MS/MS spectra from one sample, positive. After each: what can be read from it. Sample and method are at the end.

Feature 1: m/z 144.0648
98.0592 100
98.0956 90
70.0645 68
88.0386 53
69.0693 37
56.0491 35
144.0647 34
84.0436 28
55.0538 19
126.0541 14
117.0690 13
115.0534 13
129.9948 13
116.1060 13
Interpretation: Composition C6H10NO3+; not identified further. RT = 5.6 min.
Fragment ions: 55.0538 C4H7+ loss of C2H3NO3; 56.0491 C3H6N+ loss of C3H4O3; 69.0693 C5H9+ loss of CHNO3; 70.0645 C4H8N+ loss of C2H2O3; 84.0436 C4H6NO+ loss of C2H4O2; 88.0386 C3H6NO2+ loss of C3H4O; 98.0592 C5H8NO+ loss of CH2O2; 126.0541 C6H8NO2+ loss of H2O; 144.0647 C6H10NO3+ precursor

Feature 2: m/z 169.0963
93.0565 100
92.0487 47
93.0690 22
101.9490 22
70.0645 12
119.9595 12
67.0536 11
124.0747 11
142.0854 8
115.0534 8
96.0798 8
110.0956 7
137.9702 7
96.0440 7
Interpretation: Composition C8H13N2O2+; not identified further. RT = 5.5 min.
Fragment ions: 67.0536 C5H7+; 70.0645 C4H8N+ loss of C4H5NO2; 92.0487 C6H6N+ loss of C2H7NO2; 93.0565 C6H7N+•; 93.0690 C7H9+ loss of CH4N2O2; 96.0440 C5H6NO+ loss of C3H7NO; 96.0798 C6H10N+ loss of C2H3NO2; 110.0956 C7H12N+ loss of CHNO2; 124.0747 C7H10NO+ loss of CH3NO; 142.0854 C7H12NO2+ loss of HCN

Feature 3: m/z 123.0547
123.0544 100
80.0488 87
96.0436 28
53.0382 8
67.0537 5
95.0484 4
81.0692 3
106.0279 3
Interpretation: Neutral formula C6H6N2O ([M+H]+); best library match Nicotinamide, SMILES NC(=O)c1cccnc1. Ambiguous: Isonicotinamide (NC(=O)c1ccncc1) fits too. Belongs to Organoheterocyclic compounds > Pyridines and derivatives. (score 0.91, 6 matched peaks). RT = 5.5 min.
Fragment ions: 53.0382 C4H5+ loss of C2H2N2O; 80.0488 C5H6N+ loss of HNCO; 96.0436 C5H6NO+ loss of HCN; 106.0279 C6H4NO+ loss of NH3; 123.0544 C6H7N2O+ precursor

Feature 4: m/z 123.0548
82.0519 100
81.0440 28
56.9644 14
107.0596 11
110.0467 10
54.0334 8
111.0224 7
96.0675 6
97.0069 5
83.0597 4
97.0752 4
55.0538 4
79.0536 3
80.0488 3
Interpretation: Composition C6H7N2O+; not identified further. RT = 5.3 min.
Fragment ions: 54.0334 C3H4N+ loss of C3H3NO; 81.0440 C4H5N2+ loss of C2H2O

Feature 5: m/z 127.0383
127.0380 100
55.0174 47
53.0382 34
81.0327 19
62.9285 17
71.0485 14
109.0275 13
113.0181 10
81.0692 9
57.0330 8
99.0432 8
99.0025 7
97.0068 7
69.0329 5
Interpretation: Composition C6H7O3+; not identified further. RT = 5.7 min.
Fragment ions: 53.0382 C4H5+ loss of C2H2O3; 55.0174 C3H3O+ loss of C3H4O2; 57.0330 C3H5O+ loss of C3H2O2; 69.0329 C4H5O+ loss of C2H2O2; 71.0485 C4H7O+ loss of C2O2; 81.0327 C5H5O+ loss of CH2O2; 99.0432 C5H7O2+ loss of CO; 109.0275 C6H5O2+ loss of H2O; 127.0380 C6H7O3+ precursor

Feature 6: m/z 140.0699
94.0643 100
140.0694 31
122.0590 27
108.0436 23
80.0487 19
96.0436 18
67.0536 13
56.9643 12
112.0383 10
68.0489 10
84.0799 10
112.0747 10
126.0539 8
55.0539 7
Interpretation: Composition C7H10NO2+; not identified further. RT = 5.6 min.
Chance of each structure: deferiprone, Cc1c(O)c(=O)ccn1C as [M+H]+: 0.07; 5-(hydroxymethyl)-1-methylpyrrole-2-carbaldehyde, Cn1c(C=O)ccc1CO as [M+H]+: 0.06; 1,4-dimethylpyridin-1-ium-2,3-diol, Cc1cc[n+](C)c(O)c1O as [M+H]+: 0.03; something else: 0.84
Fragment ions: 55.0539 C4H7+ loss of C3H3NO2; 67.0536 C5H7+ loss of C2H3NO2; 68.0489 C4H6N+ loss of C3H4O2; 80.0487 C5H6N+ loss of C2H4O2; 84.0799 C5H10N+ loss of C2O2; 94.0643 C6H8N+ loss of CH2O2; 96.0436 C5H6NO+ loss of C2H4O; 108.0436 C6H6NO+ loss of CH4O; 112.0383 C5H6NO2+ loss of C2H4; 112.0747 C6H10NO+ loss of CO; 122.0590 C7H8NO+ loss of H2O; 126.0539 C6H8NO2+ loss of CH2; 140.0694 C7H10NO2+ precursor

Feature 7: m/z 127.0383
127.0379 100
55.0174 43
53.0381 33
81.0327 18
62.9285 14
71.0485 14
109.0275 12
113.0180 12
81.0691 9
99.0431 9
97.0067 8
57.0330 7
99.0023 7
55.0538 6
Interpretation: Composition C6H7O3+; not identified further. RT = 5.5 min.
Fragment ions: 53.0381 C4H5+ loss of C2H2O3; 55.0174 C3H3O+ loss of C3H4O2; 55.0538 C4H7+ loss of C2O3; 57.0330 C3H5O+ loss of C3H2O2; 71.0485 C4H7O+ loss of C2O2; 81.0327 C5H5O+ loss of CH2O2; 99.0431 C5H7O2+ loss of CO; 109.0275 C6H5O2+ loss of H2O; 127.0379 C6H7O3+ precursor

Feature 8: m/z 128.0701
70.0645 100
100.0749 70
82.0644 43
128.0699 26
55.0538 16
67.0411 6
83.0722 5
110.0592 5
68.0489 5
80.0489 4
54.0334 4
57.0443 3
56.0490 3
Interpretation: Composition C6H10NO2+; not identified further. RT = 5.4 min.
Fragment ions: 55.0538 C4H7+ loss of C2H3NO2; 68.0489 C4H6N+ loss of C2H4O2; 70.0645 C4H8N+ loss of C2H2O2; 80.0489 C5H6N+ loss of CH4O2; 82.0644 C5H8N+ loss of CH2O2; 100.0749 C5H10NO+ loss of CO; 110.0592 C6H8NO+ loss of H2O; 128.0699 C6H10NO2+ precursor

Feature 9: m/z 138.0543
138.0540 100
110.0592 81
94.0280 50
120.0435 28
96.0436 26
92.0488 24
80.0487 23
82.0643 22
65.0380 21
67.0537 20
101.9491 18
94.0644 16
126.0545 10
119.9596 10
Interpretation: Composition C7H8NO2+; not identified further. RT = 5.6 min.
Fragment ions: 65.0380 C5H5+ loss of C2H3NO2; 67.0537 C5H7+ loss of C2HNO2; 80.0487 C5H6N+ loss of C2H2O2; 82.0643 C5H8N+ loss of C2O2; 92.0488 C6H6N+ loss of CH2O2; 94.0280 C5H4NO+ loss of C2H4O; 94.0644 C6H8N+ loss of CO2; 96.0436 C5H6NO+ loss of C2H2O; 110.0592 C6H8NO+ loss of CO; 120.0435 C7H6NO+ loss of H2O; 138.0540 C7H8NO2+ precursor

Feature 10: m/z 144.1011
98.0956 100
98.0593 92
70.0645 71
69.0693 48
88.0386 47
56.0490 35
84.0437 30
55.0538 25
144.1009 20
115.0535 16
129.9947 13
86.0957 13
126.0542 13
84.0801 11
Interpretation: Composition C7H14NO2+; not identified further. RT = 5.3 min.
Fragment ions: 55.0538 C4H7+ loss of C3H7NO2; 56.0490 C3H6N+ loss of C4H8O2; 69.0693 C5H9+ loss of C2H5NO2; 70.0645 C4H8N+ loss of C3H6O2; 84.0437 C4H6NO+ loss of C3H8O; 84.0801 C5H10N+ loss of C2H4O2; 86.0957 C5H12N+ loss of C2H2O2; 88.0386 C3H6NO2+ loss of C4H8; 98.0593 C5H8NO+ loss of C2H6O; 98.0956 C6H12N+ loss of CH2O2; 144.1009 C7H14NO2+ precursor

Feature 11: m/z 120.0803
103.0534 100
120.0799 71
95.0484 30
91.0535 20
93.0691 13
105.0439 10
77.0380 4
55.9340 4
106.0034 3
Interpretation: Composition C8H10N+; not identified further. May be an in-source fragment. RT = 5.4 min.
Fragment ions: 77.0380 C6H5+ loss of C2H5N; 91.0535 C7H7+ loss of CH3N; 93.0691 C7H9+ loss of HCN; 103.0534 C8H7+ loss of NH3; 120.0799 C8H10N+ precursor

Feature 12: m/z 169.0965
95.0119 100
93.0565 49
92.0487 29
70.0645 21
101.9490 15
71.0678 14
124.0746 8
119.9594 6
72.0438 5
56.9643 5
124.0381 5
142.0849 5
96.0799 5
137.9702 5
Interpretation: Composition C8H13N2O2+; not identified further. RT = 5.3 min.
Fragment ions: 70.0645 C4H8N+ loss of C4H5NO2; 72.0438 C3H6NO+ loss of C5H7NO; 92.0487 C6H6N+ loss of C2H7NO2; 93.0565 C6H7N+•; 95.0119 C5H3O2+ loss of C3H10N2; 96.0799 C6H10N+ loss of C2H3NO2; 124.0381 C6H6NO2+ loss of C2H7N; 124.0746 C7H10NO+ loss of CH3NO; 142.0849 C7H12NO2+ loss of HCN

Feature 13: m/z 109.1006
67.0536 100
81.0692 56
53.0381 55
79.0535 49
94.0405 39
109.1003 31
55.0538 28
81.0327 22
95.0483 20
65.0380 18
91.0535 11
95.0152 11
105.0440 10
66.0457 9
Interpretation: Composition C8H13+; not identified further. May be an in-source fragment. RT = 5.6 min.
Fragment ions: 53.0381 C4H5+ loss of C4H8; 55.0538 C4H7+ loss of C4H6; 65.0380 C5H5+ loss of C3H8; 67.0536 C5H7+ loss of C3H6; 79.0535 C6H7+ loss of C2H6; 81.0692 C6H9+ loss of C2H4; 109.1003 C8H13+ precursor

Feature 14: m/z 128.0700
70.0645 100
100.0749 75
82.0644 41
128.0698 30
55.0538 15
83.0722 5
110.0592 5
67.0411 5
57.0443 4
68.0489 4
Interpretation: Composition C6H10NO2+; not identified further. RT = 5.6 min.
Fragment ions: 55.0538 C4H7+ loss of C2H3NO2; 70.0645 C4H8N+ loss of C2H2O2; 82.0644 C5H8N+ loss of CH2O2; 100.0749 C5H10NO+ loss of CO; 110.0592 C6H8NO+ loss of H2O; 128.0698 C6H10NO2+ precursor

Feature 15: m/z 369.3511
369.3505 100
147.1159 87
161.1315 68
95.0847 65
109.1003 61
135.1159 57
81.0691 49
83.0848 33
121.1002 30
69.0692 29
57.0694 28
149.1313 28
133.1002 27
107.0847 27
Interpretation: Composition C27H45+; not identified further. Class: Steroids and steroid derivatives. RT = 5.4 min.
Fragment ions: 57.0694 C4H9+; 69.0692 C5H9+; 81.0691 C6H9+; 83.0848 C6H11+; 95.0847 C7H11+; 107.0847 C8H11+; 109.1003 C8H13+; 121.1002 C9H13+; 133.1002 C10H13+; 135.1159 C10H15+; 147.1159 C11H15+; 149.1313 C11H17+; 161.1315 C12H17+; 369.3505 C27H45+ precursor

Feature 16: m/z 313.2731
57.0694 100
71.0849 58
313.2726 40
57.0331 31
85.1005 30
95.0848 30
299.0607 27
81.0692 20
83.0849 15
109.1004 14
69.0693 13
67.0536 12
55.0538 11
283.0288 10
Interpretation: Lipid MG 16:0 (C19H38O4, [M+H-H2O]+); chains and positions are not fixed. RT = 5.3 min.
Fragment ions: 55.0538 C4H7+; 57.0331 C3H5O+; 57.0694 C4H9+; 67.0536 C5H7+; 69.0693 C5H9+; 71.0849 C5H11+; 81.0692 C6H9+; 83.0849 C6H11+; 85.1005 C6H13+; 95.0848 C7H11+; 109.1004 C8H13+; 313.2726 C19H37O3+ precursor

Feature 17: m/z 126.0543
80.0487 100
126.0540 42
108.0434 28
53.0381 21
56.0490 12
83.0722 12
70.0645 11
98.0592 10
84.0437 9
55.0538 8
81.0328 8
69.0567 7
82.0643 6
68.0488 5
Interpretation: Composition C6H8NO2+; not identified further. RT = 5.5 min.
Fragment ions: 53.0381 C4H5+ loss of C2H3NO2; 55.0538 C4H7+ loss of C2HNO2; 56.0490 C3H6N+ loss of C3H2O2; 68.0488 C4H6N+ loss of C2H2O2; 70.0645 C4H8N+ loss of C2O2; 80.0487 C5H6N+ loss of CH2O2; 81.0328 C5H5O+ loss of CH3NO; 82.0643 C5H8N+ loss of CO2; 84.0437 C4H6NO+ loss of C2H2O; 98.0592 C5H8NO+ loss of CO; 108.0434 C6H6NO+ loss of H2O; 126.0540 C6H8NO2+ precursor

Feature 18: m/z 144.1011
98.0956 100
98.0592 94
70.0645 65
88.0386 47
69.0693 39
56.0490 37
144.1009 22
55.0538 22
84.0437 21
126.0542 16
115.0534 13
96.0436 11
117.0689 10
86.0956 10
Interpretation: Composition C7H14NO2+; not identified further. RT = 5.5 min.
Fragment ions: 55.0538 C4H7+ loss of C3H7NO2; 56.0490 C3H6N+ loss of C4H8O2; 69.0693 C5H9+ loss of C2H5NO2; 70.0645 C4H8N+ loss of C3H6O2; 84.0437 C4H6NO+ loss of C3H8O; 86.0956 C5H12N+ loss of C2H2O2; 88.0386 C3H6NO2+ loss of C4H8; 96.0436 C5H6NO+ loss of C2H8O; 98.0592 C5H8NO+ loss of C2H6O; 98.0956 C6H12N+ loss of CH2O2; 144.1009 C7H14NO2+ precursor

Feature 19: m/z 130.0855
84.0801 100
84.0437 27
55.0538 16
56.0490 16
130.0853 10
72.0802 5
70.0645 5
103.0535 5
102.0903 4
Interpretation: Composition C6H12NO2+; not identified further. RT = 5.5 min.
Fragment ions: 55.0538 C4H7+ loss of C2H5NO2; 56.0490 C3H6N+ loss of C3H6O2; 70.0645 C4H8N+ loss of C2H4O2; 72.0802 C4H10N+ loss of C2H2O2; 84.0437 C4H6NO+ loss of C2H6O; 84.0801 C5H10N+ loss of CH2O2; 130.0853 C6H12NO2+ precursor

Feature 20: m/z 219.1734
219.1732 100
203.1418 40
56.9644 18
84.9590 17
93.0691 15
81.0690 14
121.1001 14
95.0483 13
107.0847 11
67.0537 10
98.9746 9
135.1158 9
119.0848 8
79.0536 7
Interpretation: Composition C15H23O+; not identified further. RT = 5.4 min.
Chance of each structure for C15H24O2 [M+H-H2O]+: 3,5-Di-tert-butyl-4-hydroxybenzyl alcohol, CC(C)(C)c1cc(CO)cc(C(C)(C)C)c1O: 0.28; something else: 0.72
Fragment ions: 67.0537 C5H7+; 79.0536 C6H7+; 81.0690 C6H9+; 93.0691 C7H9+; 95.0483 C6H7O+; 107.0847 C8H11+; 119.0848 C9H11+; 121.1001 C9H13+ loss of C6H10O; 135.1158 C10H15+ loss of C5H8O; 203.1418 C14H19O+ loss of CH4; 219.1732 C15H23O+ precursor

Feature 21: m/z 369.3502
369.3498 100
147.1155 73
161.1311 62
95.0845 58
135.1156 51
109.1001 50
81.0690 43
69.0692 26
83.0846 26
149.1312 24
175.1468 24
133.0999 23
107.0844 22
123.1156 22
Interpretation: Composition C27H45+; not identified further. Class: Steroids and steroid derivatives. RT = 5.6 min.
Fragment ions: 69.0692 C5H9+; 81.0690 C6H9+; 83.0846 C6H11+; 95.0845 C7H11+; 107.0844 C8H11+; 109.1001 C8H13+; 123.1156 C9H15+; 133.0999 C10H13+; 135.1156 C10H15+; 147.1155 C11H15+; 149.1312 C11H17+; 161.1311 C12H17+; 175.1468 C13H19+; 369.3498 C27H45+ precursor

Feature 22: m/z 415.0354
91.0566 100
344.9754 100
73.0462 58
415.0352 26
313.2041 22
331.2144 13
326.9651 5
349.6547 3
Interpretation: No annotation. RT = 5.4 min

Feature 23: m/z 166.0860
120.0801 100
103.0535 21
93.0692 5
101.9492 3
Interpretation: Neutral formula C9H11NO2 ([M+H]+); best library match Phenylalanine, SMILES NC(Cc1ccccc1)C(=O)O. Belongs to Organic acids and derivatives / Carboxylic acids and derivatives. RT = 5.4 min.
Fragment ions: 93.0692 C7H9+ loss of C2H3NO2; 103.0535 C8H7+ loss of CH5NO2; 120.0801 C8H10N+ loss of CH2O2

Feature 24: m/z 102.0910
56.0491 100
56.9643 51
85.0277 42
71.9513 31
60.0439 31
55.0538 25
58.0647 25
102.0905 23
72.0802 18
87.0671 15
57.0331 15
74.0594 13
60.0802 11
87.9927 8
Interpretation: Composition C5H12NO+; not identified further. RT = 5.4 min.
Fragment ions: 55.0538 C4H7+ loss of CH5NO; 56.0491 C3H6N+ loss of C2H6O; 57.0331 C3H5O+ loss of C2H7N; 58.0647 C3H8N+ loss of C2H4O; 60.0439 C2H6NO+ loss of C3H6; 60.0802 C3H10N+ loss of C2H2O; 72.0802 C4H10N+ loss of CH2O; 74.0594 C3H8NO+ loss of C2H4; 102.0905 C5H12NO+ precursor

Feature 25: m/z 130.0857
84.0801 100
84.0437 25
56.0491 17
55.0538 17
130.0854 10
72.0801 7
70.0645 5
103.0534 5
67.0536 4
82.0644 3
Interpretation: Composition C6H12NO2+; not identified further. RT = 5.7 min.
Fragment ions: 55.0538 C4H7+ loss of C2H5NO2; 56.0491 C3H6N+ loss of C3H6O2; 67.0536 C5H7+ loss of CH5NO2; 70.0645 C4H8N+ loss of C2H4O2; 72.0801 C4H10N+ loss of C2H2O2; 84.0437 C4H6NO+ loss of C2H6O; 84.0801 C5H10N+ loss of CH2O2; 130.0854 C6H12NO2+ precursor

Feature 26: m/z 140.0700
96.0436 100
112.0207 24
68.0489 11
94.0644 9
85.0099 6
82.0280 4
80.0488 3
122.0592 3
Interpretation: C7H10NO2+; most likely C7H9NO2 as [M+H]+. No structure assigned. RT = 5.3 min.
Chance of each structure for C7H10NO2 [M+H]+: deferiprone, Cc1c(O)c(O)cc[n+]1C: 0.06; 1,6-dimethylpyridin-1-ium-3,4-diol, Cc1cc(O)c(O)c[n+]1C: 0.04; something else: 0.90
Fragment ions: 68.0489 C4H6N+ loss of C3H4O2; 94.0644 C6H8N+ loss of CH2O2; 96.0436 C5H6NO+ loss of C2H4O

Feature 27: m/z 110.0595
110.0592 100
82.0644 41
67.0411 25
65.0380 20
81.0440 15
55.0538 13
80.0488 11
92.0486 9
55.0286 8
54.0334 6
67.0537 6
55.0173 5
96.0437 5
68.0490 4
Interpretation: Composition C6H8NO+; not identified further. RT = 5.4 min.
Fragment ions: 54.0334 C3H4N+ loss of C3H4O; 55.0173 C3H3O+ loss of C3H5N; 55.0538 C4H7+ loss of C2HNO; 65.0380 C5H5+ loss of CH3NO; 67.0537 C5H7+ loss of HNCO; 68.0490 C4H6N+ loss of C2H2O; 80.0488 C5H6N+ loss of CH2O; 82.0644 C5H8N+ loss of CO; 92.0486 C6H6N+ loss of H2O; 96.0437 C5H6NO+ loss of CH2; 110.0592 C6H8NO+ precursor

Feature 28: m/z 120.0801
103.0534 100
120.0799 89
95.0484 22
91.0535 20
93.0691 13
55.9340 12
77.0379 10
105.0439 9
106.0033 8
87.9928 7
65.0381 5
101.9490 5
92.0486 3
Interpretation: Composition C8H10N+; not identified further. RT = 5.7 min.
Fragment ions: 65.0381 C5H5+ loss of C3H5N; 77.0379 C6H5+ loss of C2H5N; 91.0535 C7H7+ loss of CH3N; 93.0691 C7H9+ loss of HCN; 103.0534 C8H7+ loss of NH3; 120.0799 C8H10N+ precursor

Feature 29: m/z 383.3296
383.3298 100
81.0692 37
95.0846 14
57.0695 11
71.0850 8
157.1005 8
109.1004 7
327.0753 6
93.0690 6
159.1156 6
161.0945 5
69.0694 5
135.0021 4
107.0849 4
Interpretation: Composition C27H43O+; not identified further. Class: Steroids and steroid derivatives. RT = 5.7 min.
Fragment ions: 57.0695 C4H9+; 69.0694 C5H9+; 71.0850 C5H11+; 81.0692 C6H9+; 93.0690 C7H9+; 95.0846 C7H11+; 107.0849 C8H11+; 109.1004 C8H13+; 157.1005 C12H13+; 159.1156 C12H15+; 161.0945 C11H13O+; 383.3298 C27H43O+ precursor

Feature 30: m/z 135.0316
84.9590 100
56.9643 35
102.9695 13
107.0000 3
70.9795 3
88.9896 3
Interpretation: No confident match or formula. RT = 5.4 min

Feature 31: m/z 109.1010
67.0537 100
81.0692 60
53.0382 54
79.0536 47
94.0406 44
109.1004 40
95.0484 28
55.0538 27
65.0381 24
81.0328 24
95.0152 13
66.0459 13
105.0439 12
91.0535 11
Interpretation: Composition C8H13+; not identified further. May be an in-source fragment. RT = 5.4 min.
Fragment ions: 53.0382 C4H5+ loss of C4H8; 55.0538 C4H7+ loss of C4H6; 65.0381 C5H5+ loss of C3H8; 67.0537 C5H7+ loss of C3H6; 79.0536 C6H7+ loss of C2H6; 81.0692 C6H9+ loss of C2H4; 109.1004 C8H13+ precursor

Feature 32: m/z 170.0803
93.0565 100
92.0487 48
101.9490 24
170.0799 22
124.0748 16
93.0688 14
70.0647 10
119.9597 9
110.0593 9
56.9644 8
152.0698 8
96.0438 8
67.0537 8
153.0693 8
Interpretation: Composition C8H12NO3+; not identified further. RT = 5.5 min.
Chance of each structure for C8H11NO3 [M+H]+: pyridoxine, Cc1ncc(CO)c(CO)c1O: 0.12; 2-hydroxy-1-[1-(2-hydroxyethyl)pyrrol-2-yl]ethanone, O=C(CO)c1cccn1CCO: 0.06; 7-(hydroxymethyl)-2,3-dihydro-1H-pyrrolizine-1,2-diol, OCc1ccn2c1C(O)C(O)C2: 0.04; something else: 0.78
Fragment ions: 67.0537 C5H7+; 70.0647 C4H8N+; 92.0487 C6H6N+ loss of C2H6O3; 93.0565 C6H7N+•; 93.0688 C7H9+ loss of CH3NO3; 96.0438 C5H6NO+ loss of C3H6O2; 110.0593 C6H8NO+ loss of C2H4O2; 124.0748 C7H10NO+ loss of CH2O2; 152.0698 C8H10NO2+ loss of H2O; 170.0799 C8H12NO3+ precursor

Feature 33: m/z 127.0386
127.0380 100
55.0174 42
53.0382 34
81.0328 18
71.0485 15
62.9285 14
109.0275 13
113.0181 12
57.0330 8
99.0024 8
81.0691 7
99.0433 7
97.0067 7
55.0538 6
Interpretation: Composition C6H7O3+; not identified further. RT = 5.3 min.
Fragment ions: 53.0382 C4H5+ loss of C2H2O3; 55.0174 C3H3O+ loss of C3H4O2; 55.0538 C4H7+ loss of C2O3; 57.0330 C3H5O+ loss of C3H2O2; 71.0485 C4H7O+ loss of C2O2; 81.0328 C5H5O+ loss of CH2O2; 99.0433 C5H7O2+ loss of CO; 109.0275 C6H5O2+ loss of H2O; 127.0380 C6H7O3+ precursor

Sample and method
Sample origin: Homo sapiens
Instrument: Orbitrap Fusion Lumos
This injection: method: C18 HSS T3, positive mode; extract: cold ethanol protein precipitation; group: suite 2 material B; material: plasma (NIST RM 8231 suite)
Title: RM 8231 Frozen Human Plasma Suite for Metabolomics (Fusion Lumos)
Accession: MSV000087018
